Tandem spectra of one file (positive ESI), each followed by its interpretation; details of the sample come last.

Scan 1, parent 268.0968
268.0967 : 10000 (precursor)
240.1011 : 207
213.1099 : 682
212.1070 : 4724 (C14H14NO+)
196.1115 : 304 (C14H14N+)
185.1150 : 749
184.1120 : 5874 (C13H14N+)
Assignment: Composition C16H14NO3+; not identified further. Likely class: Coumarins and derivatives. Observed at 5.6 min.
Candidates for C16H15NO4 [M+H-H2O]+, with the chance of each: Coumarin 343, O=C(O)c1cc2cc3c4c(c2oc1=O)CCCN4CCC3 30% | something else 70%

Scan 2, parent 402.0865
402.0865 : 10000 (precursor)
385.0780 : 732
384.0751 : 4597 (C17H14ClF3N3O2+)
364.1097 : 875
356.0573 : 1013 (C15H13ClF2N3O3+)
346.0952 : 2976 (C15H16ClF3N3O+)
335.0986 : 623
334.0975 : 3777 (C16H14F2N3O3+)
328.0893 : 1142
323.1100 : 787
322.1053 : 1929 (C17H15F3NO2+)
316.0843 : 2771
310.0929 : 684
298.0764 : 1498
286.1024 : 533
269.1010 : 739
268.0956 : 3098
Assignment: Precursor ion composition C17H16ClF3N3O3+; no structure assigned. Observed at 5.1 min.

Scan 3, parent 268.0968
268.0970 : 10000 (precursor)
240.1015 : 210
213.1097 : 658
212.1068 : 4990 (C14H14NO+)
196.1123 : 238 (C14H14N+)
185.1152 : 770
184.1121 : 5386 (C13H14N+)
Assignment: Composition C16H14NO3+; not identified further. Likely class: Coumarins and derivatives. Observed at 5.1 min.
Candidates for C16H15NO4 [M+H-H2O]+, with the chance of each: Coumarin 343, O=C(O)c1cc2cc3c4c(c2oc1=O)CCCN4CCC3 30% | something else 70%

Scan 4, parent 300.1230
286.1077 : 770 (C16H16NO4+)
269.1002 : 1670
268.0967 : 10000 (C16H14NO3+)
212.1068 : 1055 (C14H14NO+)
184.1120 : 463 (C13H14N+)
Assignment: Ion C17H18NO4+, likely [M+H]+ of C17H17NO4; structure open. Likely class: Coumarins and derivatives. Observed at 5.1 min.
Candidates for C17H17NO4 [M+H]+, with the chance of each: COC(=O)c1cc2cc3c4c(c2oc1=O)CCCN4CCC3 (in silico) 20% | something else 80%

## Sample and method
Source: Homo sapiens
Acquired on: impact
Sample: run type: standard; method: C18 RP-UHPLC, positive mode, Bruker Maxis Impact
Project: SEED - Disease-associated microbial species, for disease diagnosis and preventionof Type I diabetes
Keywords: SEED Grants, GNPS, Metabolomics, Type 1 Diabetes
